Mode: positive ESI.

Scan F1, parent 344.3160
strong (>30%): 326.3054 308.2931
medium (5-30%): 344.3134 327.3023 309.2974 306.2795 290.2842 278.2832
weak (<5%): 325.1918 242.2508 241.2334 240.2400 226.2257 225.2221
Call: Main product ions: 326.3054 C20H40NO2+, 308.2931 C20H38NO+, 278.2832 C19H36N+. Ion C20H42NO3+, likely [M+H]+ of C20H41NO3; structure open. tR 5.4 min.

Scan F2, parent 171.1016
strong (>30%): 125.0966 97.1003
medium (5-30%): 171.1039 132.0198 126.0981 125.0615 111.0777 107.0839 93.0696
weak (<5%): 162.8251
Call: Fragments: 125.0966 C8H13O+, 97.1003 C7H13+. Ion formula C9H15O3+; adduct and structure open. tR 3.1 min.
Chance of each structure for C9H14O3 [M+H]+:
  3-butyl-3-methyloxolane-2,5-dione, CCCCC1(C)CC(=O)OC1=O 0.05
  3,3,4,4-tetramethyloxane-2,6-dione, CC1(C)CC(=O)OC(=O)C1(C)C 0.05
  3-methyl-3-propyloxane-2,6-dione, CCCC1(C)CCC(=O)OC1=O 0.03
  something else 0.87

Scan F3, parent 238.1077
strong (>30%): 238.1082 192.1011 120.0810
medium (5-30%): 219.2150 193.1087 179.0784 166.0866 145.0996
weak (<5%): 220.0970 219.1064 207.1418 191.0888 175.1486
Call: Fragments: 220.0970 C12H14NO3+, 192.1011 C11H14NO2+, 166.0866 C9H12NO2+, 145.0996 C11H13+, 120.0810 C8H10N+. Ion formula C12H16NO4+; adduct and structure open. Class: Carboxylic acids and derivatives. tR 2.8 min.

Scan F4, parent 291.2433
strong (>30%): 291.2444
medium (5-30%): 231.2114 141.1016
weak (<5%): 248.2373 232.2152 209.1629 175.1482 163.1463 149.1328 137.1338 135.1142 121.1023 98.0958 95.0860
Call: Peaks explained: 231.2114 C17H27+, 175.1482 C13H19+, 141.1016 C7H13N2O+. Ion C18H31N2O+, likely [M+H]+ of C18H30N2O; structure open. tR 5.7 min.

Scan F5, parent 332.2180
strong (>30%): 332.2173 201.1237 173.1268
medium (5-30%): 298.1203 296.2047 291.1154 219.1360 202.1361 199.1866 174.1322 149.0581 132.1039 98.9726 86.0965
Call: Fragments: 201.1237 C9H17N2O3+, 173.1268 C8H17N2O2+, 86.0965 C5H12N+. Ion C15H30N3O5+, likely [M+H]+ of C15H29N3O5; structure open. tR 2.7 min.
Chance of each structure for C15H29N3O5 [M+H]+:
  Ser-Leu-Leu, CC(C)CC(NC(=O)C(CC(C)C)NC(=O)C(N)CO)C(=O)O 0.23
  Ser-Leu-Ile, CCC(C)C(NC(=O)C(CC(C)C)NC(=O)C(N)CO)C(=O)O 0.09
  Ser-Ile-Leu, CCC(C)C(NC(=O)C(N)CO)C(=O)NC(CC(C)C)C(=O)O 0.07
  Ser-Ile-Ile, CCC(C)C(NC(=O)C(NC(=O)C(N)CO)C(C)CC)C(=O)O 0.05
  something else 0.56

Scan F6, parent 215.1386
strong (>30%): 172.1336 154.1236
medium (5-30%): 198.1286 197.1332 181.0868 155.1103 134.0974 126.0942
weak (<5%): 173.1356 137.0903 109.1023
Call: Main product ions: 172.1336 C9H18NO2+, 154.1236 C9H16NO+, 134.0974 C9H12N+. Ion C10H19N2O3+, likely [M+H]+ of C10H18N2O3; structure open. tR 2.6 min.
Chance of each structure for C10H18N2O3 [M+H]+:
  Dethiobiotin, CC1NC(=O)NC1CCCCCC(=O)O 0.39
  2-[1-[(carbamoylamino)methyl]cyclohexyl]acetic acid, NC(=O)NCC1(CC(=O)O)CCCCC1 0.16
  something else 0.45

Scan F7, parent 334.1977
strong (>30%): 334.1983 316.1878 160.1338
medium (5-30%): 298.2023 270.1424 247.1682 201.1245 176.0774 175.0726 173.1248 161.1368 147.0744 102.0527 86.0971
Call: Peaks explained: 316.1878 C14H26N3O5+, 160.1338 C8H18NO2+. Ion C14H28N3O6+, likely [M+H]+ of C14H27N3O6; structure open. Class: Polypeptides. tR 2.6 min.
Chance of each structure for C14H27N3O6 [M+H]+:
  CCOC(=O)C(CC(C)C)NC(=O)C(CO)NC(=O)C(N)CO (in silico) 0.12
  something else 0.88

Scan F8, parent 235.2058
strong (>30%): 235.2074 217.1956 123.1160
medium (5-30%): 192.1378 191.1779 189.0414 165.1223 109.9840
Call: Ion formula C16H27O+; adduct and structure open. tR 5.7 min.
Chance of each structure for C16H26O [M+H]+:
  Bicyclohomofarnesal, C=C1CCC2C(C)(C)CCCC2(C)C1CC=O 0.16
  3-ethenyl-7,11-dimethyldodeca-6,10-dienal, C=CC(CC=O)CCC=C(C)CCC=C(C)C 0.09
  C=C(C)CC(C)(C=O)C1CCC2CC1C2(C)C 0.08
  something else 0.67

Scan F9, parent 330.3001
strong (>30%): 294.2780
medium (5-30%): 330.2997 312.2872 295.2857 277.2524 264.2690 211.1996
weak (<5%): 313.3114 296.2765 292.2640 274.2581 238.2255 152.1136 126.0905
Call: Ion C19H40NO3+, likely [M+H]+ of C19H39NO3; structure open. tR 5.2 min.

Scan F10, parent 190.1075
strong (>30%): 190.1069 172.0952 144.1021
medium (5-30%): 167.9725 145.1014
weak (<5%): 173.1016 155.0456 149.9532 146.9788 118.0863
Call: Ion formula C8H16NO4+; adduct and structure open. Class: Carboxylic acids and derivatives. tR 2.0 min.

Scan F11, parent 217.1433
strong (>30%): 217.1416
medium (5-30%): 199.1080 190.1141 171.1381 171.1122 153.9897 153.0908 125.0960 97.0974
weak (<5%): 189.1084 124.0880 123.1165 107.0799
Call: Assigned ions: 171.1381 C10H19O2+, 153.0908 C9H13O2+, 125.0960 C8H13O+, 123.1165 C9H15+. Ion C11H21O4+, likely [M+H]+ of C11H20O4; structure open. tR 4.3 min.
Chance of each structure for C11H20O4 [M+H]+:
  azelaic acid monoethyl ester, CCOC(=O)CCCCCCCC(=O)O 0.36
  Dimethyl azelate, COC(=O)CCCCCCCC(=O)OC 0.03
  something else 0.61

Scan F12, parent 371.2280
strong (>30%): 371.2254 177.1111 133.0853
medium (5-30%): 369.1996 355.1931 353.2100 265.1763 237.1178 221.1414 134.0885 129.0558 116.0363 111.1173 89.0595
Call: Assigned ions: 177.1111 C8H17O4+, 133.0853 C6H13O3+. Ion formula C16H35O9+; adduct and structure open. tR 2.4 min.

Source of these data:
Sample origin: Homo sapiens
MS platform: maXis
Study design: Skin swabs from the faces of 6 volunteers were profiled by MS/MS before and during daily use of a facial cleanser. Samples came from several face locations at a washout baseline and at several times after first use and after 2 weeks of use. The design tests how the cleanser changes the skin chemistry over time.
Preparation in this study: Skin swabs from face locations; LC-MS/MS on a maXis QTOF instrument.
Sample: treatment: Colgate facial cleanser; time: day 14, 0 hours after use; material: facial skin swab
Study: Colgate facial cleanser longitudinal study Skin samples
Keywords: Facial cleanser, skin, temporal
